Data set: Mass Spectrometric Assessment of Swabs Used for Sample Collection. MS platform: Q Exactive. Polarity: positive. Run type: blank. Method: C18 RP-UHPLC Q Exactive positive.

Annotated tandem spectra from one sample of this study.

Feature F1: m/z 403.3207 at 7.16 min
385.3107	100	C26H41O2+
403.3213	60	C26H43O3+ precursor
95.0856	29	C7H11+
71.0859	28	C5H11+
57.0704	24	C4H9+
69.0703	22	C5H9+
199.1483	21	C15H19+
85.1014	20	C6H13+
81.0701	19	C6H9+
109.1013	19	C8H13+
245.1540	18	C16H21O2+
121.1014	17
185.1326	17	C14H17+
135.1169	16	C10H15+
107.0856	16	C8H11+
357.3159	15	C25H41O+
339.3047	15	C25H39+
386.3139	14
97.1013	14	C7H13+
147.1170	14	C11H15+
83.0857	14	C6H11+
133.1014	13
111.1170	12	C8H15+
171.1171	12	C13H15+
123.1169	11	C9H15+
145.1014	11	C11H13+
93.0699	10	C7H9+
231.1386	10	C15H19O2+
Call: Composition C26H43O3+; not identified further. Estimated probability 1.00.

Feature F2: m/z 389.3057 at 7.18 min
389.3060	100	C25H41O3+ precursor
325.2894	42	C24H37+
371.2960	36	C25H39O2+
71.0859	35	C5H11+
95.0855	28	C7H11+
69.0703	28	C5H9+
57.0704	24	C4H9+
81.0702	24	C6H9+
83.0859	23	C6H11+
97.1013	19	C7H13+
107.0855	18	C8H11+
109.1013	17	C8H13+
145.1011	17	C11H13+
343.3007	17	C24H39O+
85.1013	16	C6H13+
185.1323	16	C14H17+
135.1170	15	C10H15+
133.1013	15
161.1326	14	C12H17+
241.1954	13	C18H25+
121.1015	13
147.1167	12	C11H15+
123.1168	11	C9H15+
227.1799	11	C17H23+
255.2109	11	C19H27+
199.1482	10	C15H19+
203.1437	10	C14H19O+
55.0547	10	C4H7+
Call: Composition C25H41O3+; not identified further. Estimated probability 1.00.

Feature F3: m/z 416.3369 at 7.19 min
106.0500	100	C3H8NO3+
60.0449	43	C2H6NO+
88.0394	13	C3H6NO2+
89.0598	4
398.3269	3
Call: Ion C23H46NO5+, likely [M+H]+ of C23H45NO5; structure open. Estimated probability 0.99.
Possible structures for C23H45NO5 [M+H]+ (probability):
CCCCCCCCCCCCCCCCCCC(O)C(=O)NC(CO)C(=O)O (in silico), p=0.19
CCCCCCCCCCCCCCCCCC(O)CC(=O)NC(CO)C(=O)O (in silico), p=0.05
something else, p=0.76

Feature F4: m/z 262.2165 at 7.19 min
262.2167	100	C17H28NO+ precursor
71.0859	41	C5H11+
99.0806	26	C6H11O+
164.1436	13	C11H18N+
95.0857	6	C7H11+
81.0702	6	C6H9+
244.2062	5	C17H26N+
109.1013	4	C8H13+
135.1170	4	C10H15+
57.0704	4	C4H9+
121.1014	4
93.0700	3	C7H9+
107.0856	3	C8H11+
245.2262	3
67.0546	3	C5H7+
79.0545	3	C6H7+
163.1479	3	C12H19+
149.1328	3	C11H17+
133.1013	2
123.1170	2	C9H15+
69.0703	2	C5H9+
119.0859	2	C9H11+
105.0700	2	C8H9+
147.1167	1
150.1280	1
91.0542	1
83.0857	1
55.0547	1
Call: Ion formula probably C17H28NO+. Estimated probability 0.79.

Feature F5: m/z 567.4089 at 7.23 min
103.0391	100	C4H7O3+
89.0598	66	C4H9O2+
71.0859	47	C5H11+
57.0704	42	C4H9+
133.0861	37
85.1014	26	C6H13+
87.0443	23	C4H7O2+
103.0755	15	C5H11O2+
59.0496	11	C3H7O+
131.0704	8	C6H11O3+
147.0654	7	C6H11O4+
177.1125	7	C8H17O4+
69.0703	7	C5H9+
97.1013	6	C7H13+
117.0912	6	C6H13O2+
81.0701	5	C6H9+
447.3488	5	C28H47O4+
109.1014	4	C8H13+
73.0651	4
83.0858	4
95.0858	4
125.0962	4
99.1169	4
175.0970	4
107.0704	3
113.1325	3
107.0858	2
67.0546	2
Call: Ion C29H59O10+, likely [M+H]+ of C29H58O10; structure open. Likely class: Carboxylic acids and derivatives. Estimated probability 0.98.
